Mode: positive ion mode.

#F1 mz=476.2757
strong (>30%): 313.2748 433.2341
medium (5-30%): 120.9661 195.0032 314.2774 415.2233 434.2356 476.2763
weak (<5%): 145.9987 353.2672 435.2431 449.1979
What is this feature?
LPE 16:0, C21H44NO7P, [M+Na]+ (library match). (lysophosphatidylethanolamine). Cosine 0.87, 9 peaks. Retention 7.0 min.
Peak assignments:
- 476.2763 = C21H44NNaO7P+ precursor
- 433.2341 = C19H39NaO7P+
- 415.2233 = C19H37NaO6P+
- 353.2672 = C19H38NaO4+
- 313.2748 = C19H37O3+
- 195.0032 = C3H9NaO6P+
- 145.9987 = C2H6NNaO3P+

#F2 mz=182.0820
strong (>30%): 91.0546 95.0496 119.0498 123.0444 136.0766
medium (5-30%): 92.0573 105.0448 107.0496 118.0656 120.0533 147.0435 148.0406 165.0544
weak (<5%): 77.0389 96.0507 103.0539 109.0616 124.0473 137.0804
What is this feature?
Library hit: Tyrosine; C9H11NO3; [M+H]+; c1cc(O)ccc1CC(N)C(=O)O. Class: Organic acids and derivatives > Carboxylic acids and derivatives. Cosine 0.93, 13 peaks. Retention 0.3 min.
Peak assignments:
- 165.0544 = C9H9O3+
- 136.0766 = C8H10NO+ tyrosine immonium
- 123.0444 = C7H7O2+
- 119.0498 = C8H7O+
- 118.0656 = C8H8N+
- 107.0496 = C7H7O+ hydroxybenzyl
- 103.0539 = C8H7+
- 95.0496 = C6H7O+
- 91.0546 = C7H7+ benzyl/tropylium
- 77.0389 = C6H5+ phenyl

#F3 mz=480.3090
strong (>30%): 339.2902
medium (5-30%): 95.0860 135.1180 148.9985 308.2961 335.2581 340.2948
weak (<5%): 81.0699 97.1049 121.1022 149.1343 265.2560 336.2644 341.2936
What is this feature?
[M+H]+ of LPE 18:1, C23H46NO7P (rule-based lipid annotation). Retention 7.0 min.
Peak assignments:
- 339.2902 = C21H39O3+
- 335.2581 = C21H35O3+
- 308.2961 = C20H38NO+
- 135.1180 = C10H15+
- 121.1022 = C9H13+
- 95.0860 = C7H11+

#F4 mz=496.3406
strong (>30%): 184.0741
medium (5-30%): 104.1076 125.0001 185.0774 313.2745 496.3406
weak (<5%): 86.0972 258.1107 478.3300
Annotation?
Fragments are those of a lysophosphatidylcholine. Mass fits LPC 16:0, C24H50NO7P, as [M+H]+. Retention 7.0 min.
Peak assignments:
- 496.3406 = C24H51NO7P+ precursor
- 478.3300 = C24H49NO6P+
- 313.2745 = C19H37O3+
- 184.0741 = C5H15NO4P+
- 125.0001 = C2H6O4P+
- 104.1076 = C5H14NO+

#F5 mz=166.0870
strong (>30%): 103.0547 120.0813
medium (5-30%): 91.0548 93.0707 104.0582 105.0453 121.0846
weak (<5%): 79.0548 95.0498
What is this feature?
[M+H]+ of Phenylalanine (C9H11NO2); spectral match. OC(=O)C(N)Cc1ccccc1. Belongs to Organic acids and derivatives / Carboxylic acids and derivatives. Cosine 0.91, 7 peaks. Retention 0.5 min.
Peak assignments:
- 120.0813 = C8H10N+ phenylalanine immonium
- 103.0547 = C8H7+
- 95.0498 = C6H7O+
- 93.0707 = C7H9+
- 91.0548 = C7H7+ benzyl/tropylium
- 79.0548 = C6H7+

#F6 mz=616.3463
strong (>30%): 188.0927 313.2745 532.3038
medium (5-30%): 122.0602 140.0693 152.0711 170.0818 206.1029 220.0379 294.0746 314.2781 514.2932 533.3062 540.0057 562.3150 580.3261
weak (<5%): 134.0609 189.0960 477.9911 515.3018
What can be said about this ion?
Ion C27H55NO12P+, likely [M+H]+ of C27H54NO12P; structure open. Class: Glycerophospholipids. (p = 0.92). Retention 6.8 min.
Chance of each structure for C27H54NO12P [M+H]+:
- CCCCCCCCCCCCCCCC(=O)OCC(O)COP(=O)(O)OCCNCC1(O)OCC(O)C(O)C1O: 41%
- CCCCCCCCCCCCCCCC(=O)OC(CO)COP(=O)(O)OCCNCC1(O)OCC(O)C(O)C1O: 13%
- not listed: 46%
Peak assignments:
- 580.3261 = C27H51NO10P+
- 562.3150 = C27H49NO9P+
- 532.3038 = C26H47NO8P+
- 514.2932 = C26H45NO7P+
- 313.2745 = C19H37O3+
- 294.0746 = C10H17NO7P+
- 220.0379 = C7H11NO5P+
- 206.1029 = C8H16NO5+
- 188.0927 = C8H14NO4+
- 170.0818 = C8H12NO3+
- 152.0711 = C8H10NO2+
- 122.0602 = C7H8NO+

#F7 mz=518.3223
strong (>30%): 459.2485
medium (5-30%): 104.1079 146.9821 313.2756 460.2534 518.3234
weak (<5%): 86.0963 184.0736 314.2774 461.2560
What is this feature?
C24H50NO7P, [M+Na]+: LPC 16:0 or an isomer (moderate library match). Class: lysophosphatidylcholine. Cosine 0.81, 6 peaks. Retention 7.0 min.
Peak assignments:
- 518.3234 = C24H50NNaO7P+ precursor
- 459.2485 = C21H41NaO7P+
- 313.2756 = C19H37O3+
- 146.9821 = C2H5NaO4P+
- 104.1079 = C5H14NO+
- 86.0963 = C5H12N+

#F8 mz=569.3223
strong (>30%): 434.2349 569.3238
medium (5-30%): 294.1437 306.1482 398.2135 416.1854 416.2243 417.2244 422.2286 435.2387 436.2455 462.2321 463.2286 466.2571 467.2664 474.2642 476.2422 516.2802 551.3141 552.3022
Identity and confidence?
No annotation. Retention 4.8 min.

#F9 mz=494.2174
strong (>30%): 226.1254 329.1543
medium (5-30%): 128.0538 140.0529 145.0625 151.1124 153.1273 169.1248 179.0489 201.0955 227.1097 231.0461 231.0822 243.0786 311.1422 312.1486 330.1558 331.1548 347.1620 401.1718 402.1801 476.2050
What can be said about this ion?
No confident match or formula. Retention 2.9 min.

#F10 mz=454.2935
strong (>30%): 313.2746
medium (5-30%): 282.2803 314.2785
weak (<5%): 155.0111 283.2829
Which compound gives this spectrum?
Lipid: LPE 16:0 (C21H44NO7P, [M+H]+). Retention 7.0 min.
Peak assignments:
- 313.2746 = C19H37O3+
- 282.2803 = C18H36NO+

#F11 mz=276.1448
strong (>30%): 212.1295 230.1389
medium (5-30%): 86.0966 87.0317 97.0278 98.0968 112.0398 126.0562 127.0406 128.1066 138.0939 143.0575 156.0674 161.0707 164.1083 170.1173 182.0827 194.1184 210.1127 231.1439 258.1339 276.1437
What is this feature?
Composition C12H22NO6+; not identified further. Class: Carboxylic acids and derivatives. (p = 1.00). Retention 0.4 min.
Peak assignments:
- 276.1437 = C12H22NO6+ precursor
- 258.1339 = C12H20NO5+
- 230.1389 = C11H20NO4+
- 212.1295 = C11H18NO3+
- 210.1127 = C11H16NO3+
- 194.1184 = C11H16NO2+
- 182.0827 = C9H12NO3+
- 170.1173 = C9H16NO2+
- 164.1083 = C10H14NO+
- 128.1066 = C7H14NO+
- 126.0562 = C6H8NO2+
- 112.0398 = C5H6NO2+
- 98.0968 = C6H12N+
- 97.0278 = C5H5O2+
- 86.0966 = C5H12N+

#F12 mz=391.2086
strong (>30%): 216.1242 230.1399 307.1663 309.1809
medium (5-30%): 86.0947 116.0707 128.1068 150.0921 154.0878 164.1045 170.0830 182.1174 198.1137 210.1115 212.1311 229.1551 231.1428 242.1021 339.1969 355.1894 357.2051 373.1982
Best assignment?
Ion C17H31N2O8+, likely [M+H]+ of C17H30N2O8; structure open. Class: Carboxylic acids and derivatives. (p = 0.96). Retention 1.3 min.
Chance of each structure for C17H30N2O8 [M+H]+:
- CC(C)CC(NCC(=O)C(O)C(O)C(O)CO)C(=O)N1CCCC1C(=O)O (in silico): 12%
- CCC(C)C(NCC(=O)C(O)C(O)C(O)CO)C(=O)N1CCCC1C(=O)O (in silico): 4%
- not listed: 84%
Peak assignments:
- 373.1982 = C17H29N2O7+
- 355.1894 = C17H27N2O6+
- 309.1809 = C16H25N2O4+
- 307.1663 = C16H23N2O4+
- 242.1021 = C11H16NO5+
- 230.1399 = C11H20NO4+
- 229.1551 = C11H21N2O3+
- 216.1242 = C10H18NO4+
- 212.1311 = C14H16N2+•
- 198.1137 = C10H16NO3+
- 182.1174 = C10H16NO2+
- 154.0878 = C8H12NO2+
- 150.0921 = C9H12NO+
- 128.1068 = C7H14NO+
- 116.0707 = C5H10NO2+

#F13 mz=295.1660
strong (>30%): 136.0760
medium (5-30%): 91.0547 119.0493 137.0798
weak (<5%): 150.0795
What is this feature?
[M+H]+ of C15H22N2O4: H-Tyr-Leu-OH, CC(C)CC(NC(=O)C(N)Cc1ccc(O)cc1)C(=O)O, or an isomer much like it. (p = 0.95). Retention 2.1 min.
Chance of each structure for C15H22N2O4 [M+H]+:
- H-Tyr-Leu-OH, CC(C)CC(NC(=O)C(N)Cc1ccc(O)cc1)C(=O)O: 41%
- H-Tyr-Ile-OH, CCC(C)C(NC(=O)C(N)Cc1ccc(O)cc1)C(=O)O: 9%
- not listed: 50%
Peak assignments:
- 136.0760 = C8H10NO+
- 119.0493 = C8H7O+
- 91.0547 = C7H7+

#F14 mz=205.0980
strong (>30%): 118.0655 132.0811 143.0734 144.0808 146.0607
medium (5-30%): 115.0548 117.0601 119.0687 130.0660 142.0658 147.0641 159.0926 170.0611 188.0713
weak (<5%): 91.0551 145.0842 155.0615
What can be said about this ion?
[M+H]+ of Tryptophan (C11H12N2O2); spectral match. NC(Cc1c[nH]c2ccccc12)C(=O)O. (Organoheterocyclic compounds / Indoles and derivatives). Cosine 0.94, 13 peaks. Retention 0.9 min.
Peak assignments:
- 188.0713 = C11H10NO2+
- 170.0611 = C11H8NO+
- 159.0926 = C10H11N2+ tryptophan immonium
- 146.0607 = C9H8NO+
- 144.0808 = C10H10N+
- 143.0734 = C10H9N+•
- 142.0658 = C10H8N+
- 132.0811 = C9H10N+
- 130.0660 = C9H8N+ indolylmethyl (quinolinium)
- 118.0655 = C8H8N+
- 115.0548 = C9H7+
- 91.0551 = C7H7+

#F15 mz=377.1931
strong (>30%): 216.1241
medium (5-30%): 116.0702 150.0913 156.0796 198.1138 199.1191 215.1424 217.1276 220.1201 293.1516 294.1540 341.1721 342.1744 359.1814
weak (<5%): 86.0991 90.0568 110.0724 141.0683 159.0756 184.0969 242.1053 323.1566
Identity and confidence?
Ion C16H29N2O8+, likely [M+H]+ of C16H28N2O8; structure open. Class: Carboxylic acids and derivatives. (p = 0.98). Retention 0.7 min.
Chance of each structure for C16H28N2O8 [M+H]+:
- CC(C)C(NCC(=O)C(O)C(O)C(O)CO)C(=O)N1CCCC1C(=O)O (in silico): 14%
- not listed: 86%
Peak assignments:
- 359.1814 = C16H27N2O7+
- 341.1721 = C16H25N2O6+
- 293.1516 = C15H21N2O4+
- 220.1201 = C9H18NO5+
- 216.1241 = C10H18NO4+
- 198.1138 = C10H16NO3+
- 184.0969 = C9H14NO3+
- 150.0913 = C9H12NO+
- 116.0702 = C5H10NO2+

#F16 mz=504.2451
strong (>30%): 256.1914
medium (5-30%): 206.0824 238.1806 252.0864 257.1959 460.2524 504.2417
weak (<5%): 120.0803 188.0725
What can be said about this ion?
Not annotated. Retention 3.2 min.

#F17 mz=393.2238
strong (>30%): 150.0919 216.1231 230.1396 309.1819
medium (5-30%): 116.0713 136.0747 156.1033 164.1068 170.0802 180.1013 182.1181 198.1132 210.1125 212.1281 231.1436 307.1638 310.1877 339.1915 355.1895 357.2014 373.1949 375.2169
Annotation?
Ion C17H33N2O8+, likely [M+H]+ of C17H32N2O8; structure open. Class: Carboxylic acids and derivatives. (p = 0.94). Retention 1.3 min.
Peak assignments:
- 357.2014 = C17H29N2O6+
- 339.1915 = C17H27N2O5+
- 309.1819 = C16H25N2O4+
- 230.1396 = C11H20NO4+
- 216.1231 = C10H18NO4+
- 212.1281 = C11H18NO3+
- 210.1125 = C11H16NO3+
- 198.1132 = C10H16NO3+
- 182.1181 = C10H16NO2+
- 164.1068 = C10H14NO+
- 156.1033 = C8H14NO2+
- 150.0919 = C9H12NO+
- 116.0713 = C5H10NO2+

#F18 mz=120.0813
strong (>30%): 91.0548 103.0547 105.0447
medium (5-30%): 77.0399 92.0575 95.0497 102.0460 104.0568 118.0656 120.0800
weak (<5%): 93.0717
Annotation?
Composition C8H10N+; not identified further. May be an in-source fragment. (p = 1.00). Retention 0.5 min.
Peak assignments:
- 120.0800 = C8H10N+ precursor
- 103.0547 = C8H7+
- 102.0460 = C8H6+•
- 91.0548 = C7H7+
- 77.0399 = C6H5+

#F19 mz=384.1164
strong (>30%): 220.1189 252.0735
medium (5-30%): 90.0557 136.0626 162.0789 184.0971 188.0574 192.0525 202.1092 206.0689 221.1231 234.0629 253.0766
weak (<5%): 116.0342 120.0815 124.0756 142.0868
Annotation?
[M+H]+ of C14H17N5O8. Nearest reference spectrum S-N6-succinyladenosine, O=C(O)CC(Nc1ncnc2c1ncn2C1OC(CO)C(O)C1O)C(=O)O; the fit is partial, so an isomer is as likely. Belongs to Nucleosides, nucleotides, and analogues > Purine nucleosides. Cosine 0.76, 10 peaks. Retention 0.7 min.
Peak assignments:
- 252.0735 = C9H10N5O4+
- 206.0689 = C8H8N5O2+
- 192.0525 = C7H6N5O2+
- 188.0574 = C8H6N5O+
- 162.0789 = C7H8N5+
- 136.0626 = C5H6N5+

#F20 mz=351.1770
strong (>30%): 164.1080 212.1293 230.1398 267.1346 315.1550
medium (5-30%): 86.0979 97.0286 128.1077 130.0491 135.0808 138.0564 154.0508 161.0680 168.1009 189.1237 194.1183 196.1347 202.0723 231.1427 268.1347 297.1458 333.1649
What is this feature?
Ion C14H27N2O8+, likely [M+H]+ of C14H26N2O8; structure open. Class: Carboxylic acids and derivatives. (p = 0.99). Retention 0.4 min.
Chance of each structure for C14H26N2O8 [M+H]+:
- CC(C)CC(NCC(=O)C(O)C(O)C(O)CO)C(=O)NCC(=O)O (in silico): 10%
- CCC(C)C(NCC(=O)C(O)C(O)C(O)CO)C(=O)NCC(=O)O (in silico): 4%
- not listed: 86%
Peak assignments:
- 315.1550 = C14H23N2O6+
- 297.1458 = C14H21N2O5+
- 267.1346 = C13H19N2O4+
- 230.1398 = C11H20NO4+
- 212.1293 = C11H18NO3+
- 202.0723 = C8H12NO5+
- 196.1347 = C11H18NO2+
- 194.1183 = C11H16NO2+
- 189.1237 = C8H17N2O3+
- 164.1080 = C10H14NO+
- 154.0508 = C7H8NO3+
- 138.0564 = C7H8NO2+
- 135.0808 = C9H11O+
- 128.1077 = C7H14NO+
- 97.0286 = C5H5O2+

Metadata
Source given for the study: food metagenome
Instrument: maXis
Extract: ethanol
Material: food and beverage
Method: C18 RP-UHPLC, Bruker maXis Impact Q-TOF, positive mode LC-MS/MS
Title: Global Foodomics dataset 3500
